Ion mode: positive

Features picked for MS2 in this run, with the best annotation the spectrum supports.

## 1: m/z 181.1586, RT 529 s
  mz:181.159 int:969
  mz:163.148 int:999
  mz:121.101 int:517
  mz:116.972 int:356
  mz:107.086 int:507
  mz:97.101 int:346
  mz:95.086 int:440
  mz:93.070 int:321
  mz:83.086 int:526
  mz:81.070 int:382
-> Ion formula C12H21O+; adduct and structure open.
Peaks:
- 181.159 C12H21O+ (precursor)
- 163.148 C12H19+ (loss of H2O)
- 121.101 C9H13+ (loss of C3H8O)
- 107.086 C8H11+ (loss of C4H10O)
- 97.101 C7H13+ (loss of C5H8O)
- 95.086 C7H11+ (loss of C5H10O)
- 93.070 C7H9+ (loss of C5H12O)
- 83.086 C6H11+ (loss of C6H10O)
- 81.070 C6H9+

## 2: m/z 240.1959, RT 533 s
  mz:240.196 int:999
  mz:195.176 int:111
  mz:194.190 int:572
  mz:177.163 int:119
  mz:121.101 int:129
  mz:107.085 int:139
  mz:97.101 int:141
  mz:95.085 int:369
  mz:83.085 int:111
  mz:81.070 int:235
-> Ion formula C14H26NO2+; adduct and structure open.
Ranked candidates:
- 14-amino-14-oxotetradecanoic acid, NC(=O)CCCCCCCCCCCCC(=O)O as [M+H-H2O]+ (in silico): 0.11
- azacyclopentadecane-2,15-dione, O=C1CCCCCCCCCCCCC(=O)N1 as [M+H]+: 0.09
- 13-cyanotridecanoic acid, N#CCCCCCCCCCCCCC(=O)O as [M+H]+: 0.05
- other: 0.75
Peaks:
- 240.196 C14H26NO2+ (precursor)
- 194.190 C13H24N+ (loss of CH2O2)
- 177.163 C13H21+ (loss of CH5NO2)
- 121.101 C9H13+
- 107.085 C8H11+
- 97.101 C7H13+
- 95.085 C7H11+
- 83.085 C6H11+
- 81.070 C6H9+

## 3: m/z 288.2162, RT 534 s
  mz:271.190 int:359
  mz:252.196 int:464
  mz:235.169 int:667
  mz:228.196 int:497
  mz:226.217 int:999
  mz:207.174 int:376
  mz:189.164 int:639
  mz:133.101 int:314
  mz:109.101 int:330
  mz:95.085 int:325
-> Ion formula C15H30NO4+; adduct and structure open.
Peaks:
- 271.190 C15H27O4+ (loss of NH3)
- 252.196 C15H26NO2+ (loss of 2 H2O)
- 235.169 C15H23O2+ (loss of 2 H2O + NH3)
- 228.196 C13H26NO2+ (loss of C2H4O2)
- 226.217 C14H28NO+ (loss of CH2O3)
- 207.174 C14H23O+ (loss of CH7NO3)
- 189.164 C14H21+ (loss of CH9NO4)
- 133.101 C10H13+
- 109.101 C8H13+
- 95.085 C7H11+

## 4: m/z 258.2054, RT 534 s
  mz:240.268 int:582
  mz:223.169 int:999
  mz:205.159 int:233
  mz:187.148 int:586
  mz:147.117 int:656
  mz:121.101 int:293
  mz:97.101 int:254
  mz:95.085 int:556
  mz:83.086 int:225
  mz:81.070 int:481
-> C14H28NO3+; most likely C14H24O3 as [M+NH4]+. No structure assigned.
Peaks:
- 223.169 C14H23O2+ (loss of H2O + NH3)
- 205.159 C14H21O+ (loss of 2 H2O + NH3)
- 187.148 C14H19+ (loss of H9NO3)
- 147.117 C11H15+
- 121.101 C9H13+
- 97.101 C7H13+
- 95.085 C7H11+
- 83.086 C6H11+
- 81.070 C6H9+

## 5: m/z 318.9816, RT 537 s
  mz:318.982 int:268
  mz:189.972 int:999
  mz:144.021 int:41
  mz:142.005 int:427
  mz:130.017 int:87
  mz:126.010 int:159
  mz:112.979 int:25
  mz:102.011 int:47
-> C10H9Cl2N4O2S+; most likely C10H8Cl2N4O2S as [M+H]+. No structure assigned.
Ranked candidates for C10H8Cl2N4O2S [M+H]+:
- Nc1ccc(S(=O)(=O)Nc2ccc(Cl)nn2)cc1Cl (in silico): 0.15
- Nc1ccc(S(=O)(=O)Nc2cncc(Cl)n2)cc1Cl (in silico): 0.05
- other: 0.80
Peaks:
- 318.982 C10H9Cl2N4O2S+ (precursor)
- 189.972 C6H5ClNO2S+
- 144.021 C6H7ClNO+
- 142.005 C6H5ClNO+
- 130.017 C4H5ClN3+
- 126.010 C6H5ClN+
- 102.011 C4H5ClN+

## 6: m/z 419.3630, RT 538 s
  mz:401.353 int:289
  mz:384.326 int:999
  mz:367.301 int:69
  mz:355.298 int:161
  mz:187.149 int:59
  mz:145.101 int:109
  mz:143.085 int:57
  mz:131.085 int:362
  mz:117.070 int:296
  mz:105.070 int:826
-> C26H47N2O2+; most likely C26H46N2O2 as [M+H]+. No structure assigned.
Peaks:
- 401.353 C26H45N2O+ (loss of H2O)
- 384.326 C26H42NO+ (loss of H2O + NH3)
- 355.298 C25H39O+ (loss of CH8N2O)
- 187.149 C14H19+
- 145.101 C11H13+
- 143.085 C11H11+
- 131.085 C10H11+
- 117.070 C9H9+
- 105.070 C8H9+

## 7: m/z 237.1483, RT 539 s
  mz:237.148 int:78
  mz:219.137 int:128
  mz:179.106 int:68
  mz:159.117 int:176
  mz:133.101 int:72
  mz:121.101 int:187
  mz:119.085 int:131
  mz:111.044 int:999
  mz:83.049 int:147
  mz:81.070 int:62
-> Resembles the [M+H]+ spectrum of 7-methylidene-10-oxo-4-propan-2-ylundec-5-enoic acid (C=C(C=CC(CCC(=O)O)C(C)C)CCC(C)=O, m/z 253.1798); the precursor differs by -CH4. Formula C14H20O3, [M+H]+. The link is tentative.
Peaks:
- 237.148 C14H21O3+ (precursor)
- 219.137 C14H19O2+ (loss of H2O)
- 179.106 C11H15O2+ (loss of C3H6O)
- 159.117 C12H15+ (loss of C2H6O3)
- 133.101 C10H13+
- 121.101 C9H13+
- 119.085 C9H11+
- 111.044 C6H7O2+
- 81.070 C6H9+

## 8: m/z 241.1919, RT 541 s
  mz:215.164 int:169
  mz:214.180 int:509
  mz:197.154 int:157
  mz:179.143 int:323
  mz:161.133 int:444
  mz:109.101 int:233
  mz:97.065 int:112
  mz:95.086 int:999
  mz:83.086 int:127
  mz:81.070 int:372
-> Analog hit: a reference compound | C[N+]12CCCCC1C(COC(=O)CCN)CCC2 | [M]+ | delta -14.0157 | -CH2. Ion formula C13H25N2O2+. Probably one CH2 fewer (demethylated form or lower homolog); the site is not known. The link is tentative.
Peaks:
- 214.180 C12H24NO2+ (loss of HCN)
- 197.154 C12H21O2+ (loss of CH4N2)
- 179.143 C12H19O+ (loss of CH6N2O)
- 161.133 C12H17+ (loss of CH8N2O2)
- 109.101 C8H13+
- 97.065 C6H9O+
- 95.086 C7H11+
- 83.086 C6H11+
- 81.070 C6H9+

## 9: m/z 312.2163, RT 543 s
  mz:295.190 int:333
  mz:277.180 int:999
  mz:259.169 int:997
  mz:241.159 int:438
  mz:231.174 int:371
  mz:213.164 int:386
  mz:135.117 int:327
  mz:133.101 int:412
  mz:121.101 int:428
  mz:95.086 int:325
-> Ion formula C17H30NO4+; adduct and structure open.
Peaks:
- 295.190 C17H27O4+ (loss of NH3)
- 277.180 C17H25O3+ (loss of H2O + NH3)
- 259.169 C17H23O2+ (loss of 2 H2O + NH3)
- 241.159 C17H21O+ (loss of H9NO3)
- 231.174 C16H23O+ (loss of CH7NO3)
- 213.164 C16H21+ (loss of CH9NO4)
- 135.117 C10H15+
- 133.101 C10H13+
- 121.101 C9H13+
- 95.086 C7H11+

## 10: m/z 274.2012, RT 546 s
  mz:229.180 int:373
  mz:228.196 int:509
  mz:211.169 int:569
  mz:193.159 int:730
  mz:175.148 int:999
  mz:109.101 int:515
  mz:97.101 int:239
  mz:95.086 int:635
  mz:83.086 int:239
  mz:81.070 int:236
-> Ion formula C14H28NO4+; adduct and structure open.
Peaks:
- 229.180 C13H25O3+ (loss of CH3NO)
- 228.196 C13H26NO2+ (loss of CH2O2)
- 211.169 C13H23O2+ (loss of CH5NO2)
- 193.159 C13H21O+ (loss of CH7NO3)
- 175.148 C13H19+ (loss of CH9NO4)
- 109.101 C8H13+
- 97.101 C7H13+
- 95.086 C7H11+
- 83.086 C6H11+
- 81.070 C6H9+

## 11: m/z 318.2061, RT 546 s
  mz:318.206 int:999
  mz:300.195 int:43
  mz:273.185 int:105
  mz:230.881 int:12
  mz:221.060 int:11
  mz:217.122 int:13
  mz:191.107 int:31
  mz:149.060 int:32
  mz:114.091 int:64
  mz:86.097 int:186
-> Ion formula C19H28NO3+; adduct and structure open.
Peaks:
- 318.206 C19H28NO3+ (precursor)
- 300.195 C19H26NO2+ (loss of H2O)
- 273.185 C18H25O2+ (loss of CH3NO)
- 217.122 C14H17O2+
- 191.107 C12H15O2+
- 149.060 C9H9O2+
- 114.091 C6H12NO+
- 86.097 C5H12N+

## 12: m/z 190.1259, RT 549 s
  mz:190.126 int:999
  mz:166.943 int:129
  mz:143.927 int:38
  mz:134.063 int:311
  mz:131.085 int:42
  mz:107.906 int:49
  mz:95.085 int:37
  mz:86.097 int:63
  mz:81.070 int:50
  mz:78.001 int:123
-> C9H20NOS+; most likely C9H19NOS as [M+H]+. No structure assigned.
Peaks:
- 190.126 C9H20NOS+ (precursor)
- 134.063 C5H12NOS+ (loss of C4H8)
- 95.085 C7H11+ (loss of C2H9NOS)
- 86.097 C5H12N+
- 81.070 C6H9+
- 78.001 CH4NOS+

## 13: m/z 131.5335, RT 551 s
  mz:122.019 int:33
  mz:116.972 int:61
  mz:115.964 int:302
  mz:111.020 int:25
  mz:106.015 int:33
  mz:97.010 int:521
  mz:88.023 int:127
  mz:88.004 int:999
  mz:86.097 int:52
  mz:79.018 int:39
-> Unknown.

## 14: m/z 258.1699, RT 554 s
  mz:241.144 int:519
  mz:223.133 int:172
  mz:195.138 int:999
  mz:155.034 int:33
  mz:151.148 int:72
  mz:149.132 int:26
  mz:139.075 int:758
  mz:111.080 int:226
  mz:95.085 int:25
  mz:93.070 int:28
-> Ion formula C13H24NO4+; adduct and structure open.
Peaks:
- 241.144 C13H21O4+ (loss of NH3)
- 223.133 C13H19O3+ (loss of H2O + NH3)
- 195.138 C12H19O2+ (loss of CH5NO2)
- 151.148 C11H19+
- 139.075 C8H11O2+
- 111.080 C7H11O+

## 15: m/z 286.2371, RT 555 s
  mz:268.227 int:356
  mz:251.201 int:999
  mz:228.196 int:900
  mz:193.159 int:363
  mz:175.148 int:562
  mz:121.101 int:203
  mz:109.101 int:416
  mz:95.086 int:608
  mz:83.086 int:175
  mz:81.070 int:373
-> Ion formula C16H32NO3+; adduct and structure open.
Peaks:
- 268.227 C16H30NO2+ (loss of H2O)
- 251.201 C16H27O2+ (loss of H2O + NH3)
- 228.196 C13H26NO2+ (loss of C3H6O)
- 193.159 C13H21O+ (loss of C3H11NO2)
- 175.148 C13H19+
- 121.101 C9H13+
- 109.101 C8H13+
- 95.086 C7H11+
- 83.086 C6H11+
- 81.070 C6H9+

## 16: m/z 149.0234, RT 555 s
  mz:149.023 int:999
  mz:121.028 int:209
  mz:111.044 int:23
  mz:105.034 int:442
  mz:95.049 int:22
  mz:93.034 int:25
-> Ion formula C8H5O3+; adduct and structure open.
Peaks:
- 149.023 C8H5O3+ (precursor)
- 121.028 C7H5O2+ (loss of CO)
- 105.034 C7H5O+ (loss of CO2)
- 93.034 C6H5O+ (loss of C2O2)

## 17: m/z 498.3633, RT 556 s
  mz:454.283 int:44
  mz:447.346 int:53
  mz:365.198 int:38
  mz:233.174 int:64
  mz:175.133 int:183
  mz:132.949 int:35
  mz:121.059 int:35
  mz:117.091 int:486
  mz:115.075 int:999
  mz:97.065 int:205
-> C24H52NO9+; most likely C24H48O9 as [M+NH4]+. No structure assigned.
Peaks:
- 233.174 C12H25O4+
- 175.133 C9H19O3+
- 117.091 C6H13O2+
- 115.075 C6H11O2+
- 97.065 C6H9O+

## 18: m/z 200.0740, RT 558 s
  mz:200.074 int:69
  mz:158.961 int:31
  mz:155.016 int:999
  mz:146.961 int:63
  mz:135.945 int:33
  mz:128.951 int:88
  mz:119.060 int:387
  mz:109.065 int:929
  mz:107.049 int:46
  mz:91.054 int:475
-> Ion formula C9H14NO2S+; adduct and structure open. Likely class: Benzene and substituted derivatives.
Peaks:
- 200.074 C9H14NO2S+ (precursor)
- 155.016 C7H7O2S+ (loss of C2H7N)
- 109.065 C7H9O+ (loss of C2H5NOS)
- 107.049 C7H7O+ (loss of C2H7NOS)
- 91.054 C7H7+

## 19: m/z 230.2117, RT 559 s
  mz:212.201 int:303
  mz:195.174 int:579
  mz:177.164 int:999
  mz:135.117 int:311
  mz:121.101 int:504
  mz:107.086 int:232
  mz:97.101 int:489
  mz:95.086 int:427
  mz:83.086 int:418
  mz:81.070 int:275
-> Ion formula C13H28NO2+; adduct and structure open. Likely class: Fatty Acyls.
Peaks:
- 212.201 C13H26NO+ (loss of H2O)
- 195.174 C13H23O+ (loss of H2O + NH3)
- 177.164 C13H21+ (loss of 2 H2O + NH3)
- 135.117 C10H15+ (loss of C3H13NO2)
- 121.101 C9H13+
- 107.086 C8H11+
- 97.101 C7H13+
- 95.086 C7H11+
- 83.086 C6H11+
- 81.070 C6H9+

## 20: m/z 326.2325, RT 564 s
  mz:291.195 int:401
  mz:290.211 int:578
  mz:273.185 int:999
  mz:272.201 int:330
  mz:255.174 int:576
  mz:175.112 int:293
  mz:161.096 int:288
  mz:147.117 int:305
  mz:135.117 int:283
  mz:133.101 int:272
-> Ion formula C18H32NO4+; adduct and structure open.
Peaks:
- 291.195 C18H27O3+ (loss of H2O + NH3)
- 290.211 C18H28NO2+ (loss of 2 H2O)
- 273.185 C18H25O2+ (loss of 2 H2O + NH3)
- 272.201 C18H26NO+ (loss of 3 H2O)
- 255.174 C18H23O+ (loss of H9NO3)
- 175.112 C12H15O+
- 161.096 C11H13O+
- 147.117 C11H15+
- 135.117 C10H15+
- 133.101 C10H13+

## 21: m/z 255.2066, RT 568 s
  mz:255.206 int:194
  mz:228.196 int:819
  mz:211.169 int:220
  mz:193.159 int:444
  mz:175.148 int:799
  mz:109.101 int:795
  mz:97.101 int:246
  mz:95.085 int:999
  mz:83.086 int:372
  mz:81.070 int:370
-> Ion formula C14H27N2O2+; adduct and structure open.
Peaks:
- 255.206 C14H27N2O2+ (precursor)
- 228.196 C13H26NO2+ (loss of HCN)
- 211.169 C13H23O2+ (loss of CH4N2)
- 193.159 C13H21O+ (loss of CH6N2O)
- 175.148 C13H19+ (loss of CH8N2O2)
- 109.101 C8H13+
- 97.101 C7H13+
- 95.085 C7H11+
- 83.086 C6H11+
- 81.070 C6H9+

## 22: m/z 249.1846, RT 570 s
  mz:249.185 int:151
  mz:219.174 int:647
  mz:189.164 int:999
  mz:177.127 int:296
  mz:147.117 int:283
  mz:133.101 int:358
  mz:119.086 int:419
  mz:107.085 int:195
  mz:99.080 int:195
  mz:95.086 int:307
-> Ion formula C16H25O2+; adduct and structure open.
Peaks:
- 249.185 C16H25O2+ (precursor)
- 219.174 C15H23O+ (loss of CH2O)
- 189.164 C14H21+ (loss of C2H4O2)
- 177.127 C12H17O+ (loss of C4H8O)
- 147.117 C11H15+
- 133.101 C10H13+
- 119.086 C9H11+
- 107.085 C8H11+
- 99.080 C6H11O+
- 95.086 C7H11+

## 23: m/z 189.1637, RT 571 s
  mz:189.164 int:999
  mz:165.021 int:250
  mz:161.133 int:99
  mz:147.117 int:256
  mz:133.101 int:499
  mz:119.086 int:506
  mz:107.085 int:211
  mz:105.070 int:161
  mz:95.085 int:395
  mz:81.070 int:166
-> Ion formula C14H21+; adduct and structure open.
Peaks:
- 189.164 C14H21+ (precursor)
- 161.133 C12H17+ (loss of C2H4)
- 147.117 C11H15+ (loss of C3H6)
- 133.101 C10H13+ (loss of C4H8)
- 119.086 C9H11+ (loss of C5H10)
- 107.085 C8H11+ (loss of C6H10)
- 105.070 C8H9+ (loss of C6H12)
- 95.085 C7H11+ (loss of C7H10)
- 81.070 C6H9+

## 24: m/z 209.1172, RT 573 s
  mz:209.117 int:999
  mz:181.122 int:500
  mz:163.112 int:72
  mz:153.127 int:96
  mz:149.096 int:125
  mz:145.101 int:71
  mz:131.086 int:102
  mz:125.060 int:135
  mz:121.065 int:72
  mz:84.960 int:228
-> Ion formula C12H17O3+; adduct and structure open.
Peaks:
- 209.117 C12H17O3+ (precursor)
- 181.122 C11H17O2+ (loss of CO)
- 163.112 C11H15O+ (loss of CH2O2)
- 153.127 C10H17O+ (loss of C2O2)
- 149.096 C10H13O+ (loss of C2H4O2)
- 145.101 C11H13+ (loss of CH2O2 + H2O)
- 131.086 C10H11+ (loss of C2H6O3)
- 125.060 C7H9O2+ (loss of C5H8O)
- 121.065 C8H9O+ (loss of C4H8O2)

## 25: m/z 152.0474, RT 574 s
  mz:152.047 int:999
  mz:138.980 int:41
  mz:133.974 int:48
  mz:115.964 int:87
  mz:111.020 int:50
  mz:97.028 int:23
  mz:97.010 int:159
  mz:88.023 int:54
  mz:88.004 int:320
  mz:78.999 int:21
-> No confident match or formula.

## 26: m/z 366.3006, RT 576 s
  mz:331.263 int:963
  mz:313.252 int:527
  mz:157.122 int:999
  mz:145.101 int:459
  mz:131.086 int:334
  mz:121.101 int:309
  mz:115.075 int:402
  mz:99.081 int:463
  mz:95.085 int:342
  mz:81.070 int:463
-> Best formula C22H39NO3 as [M+H]+; not identified further.
Peaks:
- 331.263 C22H35O2+ (loss of H2O + NH3)
- 313.252 C22H33O+ (loss of 2 H2O + NH3)
- 157.122 C9H17O2+
- 145.101 C11H13+
- 131.086 C10H11+
- 121.101 C9H13+
- 115.075 C6H11O2+
- 99.081 C6H11O+
- 95.085 C7H11+
- 81.070 C6H9+

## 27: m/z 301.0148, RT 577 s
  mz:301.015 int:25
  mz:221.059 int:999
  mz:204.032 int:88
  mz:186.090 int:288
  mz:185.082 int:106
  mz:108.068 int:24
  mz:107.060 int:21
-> Not annotated.

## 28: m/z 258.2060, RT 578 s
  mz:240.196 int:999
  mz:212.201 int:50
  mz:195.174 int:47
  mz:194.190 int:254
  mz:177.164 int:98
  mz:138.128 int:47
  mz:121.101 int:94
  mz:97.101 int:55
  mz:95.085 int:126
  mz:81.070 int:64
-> C14H28NO3+; most likely C14H27NO3 as [M+H]+. No structure assigned.
Ranked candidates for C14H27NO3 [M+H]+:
- 14-amino-14-oxotetradecanoic acid, NC(=O)CCCCCCCCCCCCC(=O)O (in silico): 0.12
- 14-amino-7-oxotetradecanoic acid, NCCCCCCCC(=O)CCCCCC(=O)O: 0.06
- other: 0.82
Peaks:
- 240.196 C14H26NO2+ (loss of H2O)
- 212.201 C13H26NO+ (loss of CH2O2)
- 195.174 C13H23O+ (loss of CH5NO2)
- 194.190 C13H24N+ (loss of CH2O2 + H2O)
- 177.164 C13H21+ (loss of CH7NO3)
- 138.128 C9H16N+
- 121.101 C9H13+
- 97.101 C7H13+
- 95.085 C7H11+
- 81.070 C6H9+

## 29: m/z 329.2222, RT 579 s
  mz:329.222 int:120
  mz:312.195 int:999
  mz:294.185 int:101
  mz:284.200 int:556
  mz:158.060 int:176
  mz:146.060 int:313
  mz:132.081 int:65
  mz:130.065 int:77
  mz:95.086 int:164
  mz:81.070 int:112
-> Ion formula C20H29N2O2+; adduct and structure open.
Peaks:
- 329.222 C20H29N2O2+ (precursor)
- 312.195 C20H26NO2+ (loss of NH3)
- 294.185 C20H24NO+ (loss of H2O + NH3)
- 284.200 C19H26NO+ (loss of CH3NO)
- 158.060 C10H8NO+
- 146.060 C9H8NO+
- 132.081 C9H10N+
- 130.065 C9H8N+
- 95.086 C7H11+
- 81.070 C6H9+

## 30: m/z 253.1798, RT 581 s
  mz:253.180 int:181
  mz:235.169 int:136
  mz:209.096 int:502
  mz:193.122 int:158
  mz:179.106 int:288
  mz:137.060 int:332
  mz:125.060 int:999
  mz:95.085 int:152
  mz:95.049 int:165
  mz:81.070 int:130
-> C15H25O3+; most likely C15H24O3 as [M+H]+. No structure assigned.
Peaks:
- 253.180 C15H25O3+ (precursor)
- 235.169 C15H23O2+ (loss of H2O)
- 193.122 C12H17O2+ (loss of C3H8O)
- 179.106 C11H15O2+ (loss of C4H10O)
- 137.060 C8H9O2+
- 125.060 C7H9O2+
- 95.085 C7H11+
- 95.049 C6H7O+
- 81.070 C6H9+
